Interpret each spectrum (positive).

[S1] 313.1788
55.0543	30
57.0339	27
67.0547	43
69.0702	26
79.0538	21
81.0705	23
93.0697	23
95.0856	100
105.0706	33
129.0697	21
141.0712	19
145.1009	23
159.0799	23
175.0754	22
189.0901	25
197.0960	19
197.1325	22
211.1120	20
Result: The ion is C20H25O3+. Estimated probability 1.00. Elutes at 467 s.
Peaks:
m/z 211.1120 C15H15O+
m/z 197.1325 C15H17+
m/z 197.0960 C14H13O+
m/z 175.0754 C11H11O2+
m/z 159.0799 C11H11O+
m/z 145.1009 C11H13+
m/z 129.0697 C10H9+
m/z 105.0706 C8H9+
m/z 95.0856 C7H11+
m/z 93.0697 C7H9+
m/z 81.0705 C6H9+
m/z 79.0538 C6H7+
m/z 69.0702 C5H9+
m/z 67.0547 C5H7+
m/z 57.0339 C3H5O+
m/z 55.0543 C4H7+

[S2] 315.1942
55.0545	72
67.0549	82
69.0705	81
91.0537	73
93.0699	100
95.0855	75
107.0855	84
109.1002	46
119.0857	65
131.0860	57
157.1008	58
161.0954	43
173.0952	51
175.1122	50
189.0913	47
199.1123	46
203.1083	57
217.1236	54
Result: The ion is C20H27O3+. Estimated probability 0.99. Elutes at 467 s.
Peaks:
m/z 199.1123 C14H15O+
m/z 189.0913 C12H13O2+
m/z 175.1122 C12H15O+
m/z 173.0952 C12H13O+
m/z 161.0954 C11H13O+
m/z 157.1008 C12H13+
m/z 131.0860 C10H11+
m/z 119.0857 C9H11+
m/z 107.0855 C8H11+
m/z 95.0855 C7H11+
m/z 93.0699 C7H9+
m/z 91.0537 C7H7+
m/z 69.0705 C5H9+
m/z 67.0549 C5H7+
m/z 55.0545 C4H7+

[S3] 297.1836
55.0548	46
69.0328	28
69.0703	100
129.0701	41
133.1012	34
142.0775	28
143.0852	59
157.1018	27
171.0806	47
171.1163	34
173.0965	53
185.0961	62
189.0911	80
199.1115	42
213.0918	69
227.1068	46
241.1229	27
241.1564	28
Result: Tentative composition C20H25O2+. Estimated probability 0.88. Elutes at 467 s.
Peaks:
m/z 241.1229 C16H17O2+ (C4H8 lost)
m/z 227.1068 C15H15O2+ (C5H10 lost)
m/z 213.0918 C14H13O2+ (C6H12 lost)
m/z 199.1115 C14H15O+ (C6H10O lost)
m/z 189.0911 C12H13O2+
m/z 185.0961 C13H13O+
m/z 173.0965 C12H13O+
m/z 171.1163 C13H15+
m/z 171.0806 C12H11O+
m/z 157.1018 C12H13+
m/z 143.0852 C11H11+
m/z 142.0775 C11H10+•
m/z 133.1012 C10H13+
m/z 129.0701 C10H9+
m/z 69.0703 C5H9+
m/z 69.0328 C4H5O+
m/z 55.0548 C4H7+

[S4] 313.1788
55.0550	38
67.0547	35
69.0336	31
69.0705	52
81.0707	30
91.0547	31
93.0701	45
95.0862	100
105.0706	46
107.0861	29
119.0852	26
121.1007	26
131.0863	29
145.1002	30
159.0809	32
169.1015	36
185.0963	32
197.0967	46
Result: The ion is C20H25O3+. Estimated probability 1.00. Elutes at 468 s.
Peaks:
m/z 197.0967 C14H13O+
m/z 185.0963 C13H13O+
m/z 169.1015 C13H13+
m/z 159.0809 C11H11O+
m/z 131.0863 C10H11+
m/z 121.1007 C9H13+
m/z 119.0852 C9H11+
m/z 107.0861 C8H11+
m/z 105.0706 C8H9+
m/z 95.0862 C7H11+
m/z 93.0701 C7H9+
m/z 91.0547 C7H7+
m/z 81.0707 C6H9+
m/z 69.0705 C5H9+
m/z 69.0336 C4H5O+
m/z 67.0547 C5H7+
m/z 55.0550 C4H7+

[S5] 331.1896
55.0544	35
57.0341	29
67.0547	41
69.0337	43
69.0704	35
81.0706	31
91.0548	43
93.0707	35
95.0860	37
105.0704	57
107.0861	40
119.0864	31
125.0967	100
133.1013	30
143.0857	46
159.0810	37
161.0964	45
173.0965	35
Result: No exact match. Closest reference: 9-hydroxy-1,4a-dimethyl-7-propan-2-yl-2,3,4,9,10,10a-hexahydrophenanthrene-1-carboxylic acid, CC(C)c1ccc2c(c1)C(O)CC1C(C)(C(=O)O)CCCC21C ([M+H]+ 317.2111), shifted by +13.9793 (+O -H2). (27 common, 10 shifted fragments) That gives C20H26O4 ([M+H]+). Likely change: CH2 oxidized to a carbonyl. The scaffold is a hypothesis. Elutes at 468 s.
Peaks:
m/z 173.0965 C12H13O+
m/z 161.0964 C11H13O+
m/z 159.0810 C11H11O+
m/z 143.0857 C11H11+
m/z 133.1013 C10H13+
m/z 119.0864 C9H11+
m/z 107.0861 C8H11+
m/z 105.0704 C8H9+
m/z 95.0860 C7H11+
m/z 93.0707 C7H9+
m/z 91.0548 C7H7+
m/z 81.0706 C6H9+
m/z 69.0704 C5H9+
m/z 69.0337 C4H5O+
m/z 67.0547 C5H7+
m/z 55.0544 C4H7+

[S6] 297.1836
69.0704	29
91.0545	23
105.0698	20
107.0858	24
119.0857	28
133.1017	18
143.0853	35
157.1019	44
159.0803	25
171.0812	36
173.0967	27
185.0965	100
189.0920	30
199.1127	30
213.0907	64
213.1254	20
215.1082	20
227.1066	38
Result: Tentative composition C20H25O2+. Estimated probability 0.88. Elutes at 469 s.
Peaks:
m/z 227.1066 C15H15O2+ (C5H10 lost)
m/z 213.0907 C14H13O2+ (C6H12 lost)
m/z 199.1127 C14H15O+ (C6H10O lost)
m/z 189.0920 C12H13O2+
m/z 185.0965 C13H13O+
m/z 173.0967 C12H13O+
m/z 171.0812 C12H11O+
m/z 159.0803 C11H11O+
m/z 157.1019 C12H13+
m/z 143.0853 C11H11+
m/z 133.1017 C10H13+
m/z 119.0857 C9H11+
m/z 107.0858 C8H11+
m/z 105.0698 C8H9+
m/z 91.0545 C7H7+
m/z 69.0704 C5H9+

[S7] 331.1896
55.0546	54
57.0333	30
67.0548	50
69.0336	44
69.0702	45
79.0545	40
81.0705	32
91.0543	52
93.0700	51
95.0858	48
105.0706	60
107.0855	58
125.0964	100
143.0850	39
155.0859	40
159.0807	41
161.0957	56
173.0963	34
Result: C20H27O4+; most likely C20H26O4 as [M+H]+. No structure assigned. Estimated probability 0.84. Elutes at 471 s.
Peaks:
m/z 173.0963 C12H13O+
m/z 161.0957 C11H13O+
m/z 159.0807 C11H11O+
m/z 155.0859 C12H11+
m/z 143.0850 C11H11+
m/z 125.0964 C8H13O+
m/z 107.0855 C8H11+
m/z 105.0706 C8H9+
m/z 95.0858 C7H11+
m/z 93.0700 C7H9+
m/z 91.0543 C7H7+
m/z 81.0705 C6H9+
m/z 79.0545 C6H7+
m/z 69.0702 C5H9+
m/z 69.0336 C4H5O+
m/z 67.0548 C5H7+
m/z 57.0333 C3H5O+
m/z 55.0546 C4H7+

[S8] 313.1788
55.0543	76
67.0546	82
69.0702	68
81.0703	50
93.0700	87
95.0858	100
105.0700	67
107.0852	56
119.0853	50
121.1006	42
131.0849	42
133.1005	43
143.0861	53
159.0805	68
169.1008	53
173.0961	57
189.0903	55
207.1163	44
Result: The ion is C20H25O3+. Estimated probability 1.00. Elutes at 471 s.
Peaks:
m/z 207.1163 C16H15+
m/z 189.0903 C12H13O2+
m/z 173.0961 C12H13O+
m/z 169.1008 C13H13+
m/z 159.0805 C11H11O+
m/z 143.0861 C11H11+
m/z 133.1005 C10H13+
m/z 131.0849 C10H11+
m/z 121.1006 C9H13+
m/z 119.0853 C9H11+
m/z 107.0852 C8H11+
m/z 105.0700 C8H9+
m/z 95.0858 C7H11+
m/z 93.0700 C7H9+
m/z 81.0703 C6H9+
m/z 69.0702 C5H9+
m/z 67.0546 C5H7+
m/z 55.0543 C4H7+

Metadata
Source: Sandwithia guyanensis
Instrument: 6520 Quadrupole Time-of-Flight LC/MS
Preparation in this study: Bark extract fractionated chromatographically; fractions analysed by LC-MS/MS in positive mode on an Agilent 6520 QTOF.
Run details: material: bark; fraction: F9
Title: Sandwithia guyanensis extract and fractions
Repository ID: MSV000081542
